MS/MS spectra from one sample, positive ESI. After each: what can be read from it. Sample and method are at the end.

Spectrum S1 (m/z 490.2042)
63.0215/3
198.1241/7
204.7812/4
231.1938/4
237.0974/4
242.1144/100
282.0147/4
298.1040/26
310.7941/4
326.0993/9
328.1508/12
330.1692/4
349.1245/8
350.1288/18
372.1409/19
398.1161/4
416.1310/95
No annotation. RT = 389 s

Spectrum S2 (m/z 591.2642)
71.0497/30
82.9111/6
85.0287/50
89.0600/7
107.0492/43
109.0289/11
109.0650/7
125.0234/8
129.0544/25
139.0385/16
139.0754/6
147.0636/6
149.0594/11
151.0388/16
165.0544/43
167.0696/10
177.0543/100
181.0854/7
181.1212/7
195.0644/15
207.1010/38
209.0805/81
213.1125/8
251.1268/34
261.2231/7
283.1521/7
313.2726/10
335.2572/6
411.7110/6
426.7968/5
Best ion formula, uncertain: C27H43O14+. This ion alone may not settle the call. (p = 0.69). RT = 398 s.
Fragment ions: 335.2572: C21H35O3+; 313.2726: C19H37O3+; 251.1268: C14H19O4+; 213.1125: C11H17O4+; 209.0805: C11H13O4+; 207.1010: C12H15O3+; 195.0644: C10H11O4+; 181.1212: C11H17O2+; 181.0854: C10H13O3+; 177.0543: C10H9O3+; 167.0696: C9H11O3+; 165.0544: C9H9O3+; 151.0388: C8H7O3+; 149.0594: C9H9O2+; 139.0754: C8H11O2+; 139.0385: C7H7O3+; 129.0544: C6H9O3+; 125.0234: C6H5O3+; 109.0650: C7H9O+; 109.0289: C6H5O2+; 107.0492: C7H7O+; 89.0600: C4H9O2+; 85.0287: C4H5O2+; 71.0497: C4H7O+

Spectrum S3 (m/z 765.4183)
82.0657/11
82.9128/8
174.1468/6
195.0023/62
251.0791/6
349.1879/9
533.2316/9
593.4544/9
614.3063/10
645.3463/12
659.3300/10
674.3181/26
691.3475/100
No confident match or formula. RT = 406 s

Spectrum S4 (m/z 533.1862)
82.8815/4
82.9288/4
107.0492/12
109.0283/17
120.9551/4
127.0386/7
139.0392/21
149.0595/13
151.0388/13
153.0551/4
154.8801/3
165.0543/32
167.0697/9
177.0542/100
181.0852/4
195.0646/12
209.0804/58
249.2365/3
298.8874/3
Composition C23H33O14+; not identified further. (p = 0.97). RT = 410 s.
Fragment ions: 209.0804: C11H13O4+; 195.0646: C10H11O4+; 177.0542: C10H9O3+; 167.0697: C9H11O3+; 165.0543: C9H9O3+; 151.0388: C8H7O3+; 149.0595: C9H9O2+; 139.0392: C7H7O3+; 127.0386: C6H7O3+; 109.0283: C6H5O2+; 107.0492: C7H7O+

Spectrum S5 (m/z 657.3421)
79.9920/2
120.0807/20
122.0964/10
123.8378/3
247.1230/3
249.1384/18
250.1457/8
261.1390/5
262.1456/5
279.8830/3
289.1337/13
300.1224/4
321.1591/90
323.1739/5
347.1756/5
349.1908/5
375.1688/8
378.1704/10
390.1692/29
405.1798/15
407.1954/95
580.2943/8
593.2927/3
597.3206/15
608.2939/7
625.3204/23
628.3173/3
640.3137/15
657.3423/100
Ion C41H45N4O4+, likely [M+H]+ of C41H44N4O4; structure open. (p = 0.98). RT = 422 s.
Fragment ions: 657.3423: C41H45N4O4+ precursor; 640.3137: C41H42N3O4+ (NH3 lost); 597.3206: C39H41N4O2+ (C2H4O2 lost); 580.2943: C39H38N3O2+ (C2H7NO2 lost); 407.1954: C24H27N2O4+; 405.1798: C24H25N2O4+; 390.1692: C24H24NO4+; 378.1704: C23H24NO4+; 375.1688: C23H23N2O3+; 349.1908: C22H25N2O2+; 347.1756: C22H23N2O2+; 323.1739: C20H23N2O2+; 321.1591: C20H21N2O2+; 300.1224: C17H18NO4+; 289.1337: C19H17N2O+; 261.1390: C18H17N2+; 249.1384: C17H17N2+; 122.0964: C8H12N+; 120.0807: C8H10N+

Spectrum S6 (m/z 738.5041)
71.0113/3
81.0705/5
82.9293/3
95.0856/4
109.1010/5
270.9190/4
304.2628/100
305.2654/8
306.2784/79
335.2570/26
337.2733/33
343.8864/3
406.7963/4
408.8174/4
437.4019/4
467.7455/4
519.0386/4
Ion C41H73NO8P+, likely [M+H]+ of C41H72NO8P; structure open. Likely class: Glycerophospholipids. (p = 0.97). RT = 437 s.
Possible structures for C41H72NO8P [M+H]+ (probability): CCC=CCC=CCC=CCCCCCCCC(=O)OCC(O)COP(=O)(O)OCCNC(=O)CCCCCCCC=CCC=CCCCCC 30%; not listed 70%
Fragment ions: 337.2733: C21H37O3+; 335.2570: C21H35O3+; 306.2784: C20H36NO+; 304.2628: C20H34NO+; 109.1010: C8H13+; 81.0705: C6H9+

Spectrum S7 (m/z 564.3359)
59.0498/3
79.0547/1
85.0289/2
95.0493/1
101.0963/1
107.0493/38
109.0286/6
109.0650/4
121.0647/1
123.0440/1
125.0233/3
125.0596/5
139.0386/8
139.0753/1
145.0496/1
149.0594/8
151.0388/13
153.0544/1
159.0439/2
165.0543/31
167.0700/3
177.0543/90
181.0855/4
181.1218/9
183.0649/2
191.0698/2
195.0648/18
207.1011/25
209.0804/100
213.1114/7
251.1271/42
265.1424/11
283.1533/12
Ion C27H50NO11+, likely [M+NH4]+ of C27H46O11; structure open. (p = 0.96). RT = 438 s.
Possible structures for C27H46O11 [M+NH4]+ (probability): C=CC1C(OC2OC(CO)C(O)C(O)C2O)OC=C(C(=O)OC)C1CC(OCCCC)OCCCCCC (in silico) 13%; not listed 87%
Fragment ions: 283.1533: C15H23O5+; 265.1424: C15H21O4+; 251.1271: C14H19O4+; 213.1114: C11H17O4+; 209.0804: C11H13O4+; 207.1011: C12H15O3+; 195.0648: C10H11O4+; 181.1218: C11H17O2+; 181.0855: C10H13O3+; 177.0543: C10H9O3+; 165.0543: C9H9O3+; 151.0388: C8H7O3+; 149.0594: C9H9O2+; 139.0386: C7H7O3+; 125.0596: C7H9O2+; 109.0650: C7H9O+; 109.0286: C6H5O2+; 107.0493: C7H7O+

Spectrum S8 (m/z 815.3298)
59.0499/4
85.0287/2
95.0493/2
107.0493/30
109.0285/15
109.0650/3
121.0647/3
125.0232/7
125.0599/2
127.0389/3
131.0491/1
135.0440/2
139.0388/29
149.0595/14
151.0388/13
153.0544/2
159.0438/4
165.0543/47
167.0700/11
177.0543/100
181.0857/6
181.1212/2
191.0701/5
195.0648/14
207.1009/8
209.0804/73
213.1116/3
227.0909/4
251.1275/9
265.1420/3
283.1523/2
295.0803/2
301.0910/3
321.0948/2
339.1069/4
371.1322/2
Composition C38H55O19+; not identified further. (p = 0.93). RT = 439 s.
Fragment ions: 251.1275: C14H19O4+; 227.0909: C11H15O5+; 209.0804: C11H13O4+; 207.1009: C12H15O3+; 195.0648: C10H11O4+; 191.0701: C11H11O3+; 181.0857: C10H13O3+; 177.0543: C10H9O3+; 167.0700: C9H11O3+; 165.0543: C9H9O3+; 151.0388: C8H7O3+; 149.0595: C9H9O2+; 139.0388: C7H7O3+; 125.0232: C6H5O3+; 109.0285: C6H5O2+; 107.0493: C7H7O+

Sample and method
Species: Catharanthus roseus
Acquired on: Orbitrap Fusion
Setting: botanical garden, adult live plants
Material: flower
Data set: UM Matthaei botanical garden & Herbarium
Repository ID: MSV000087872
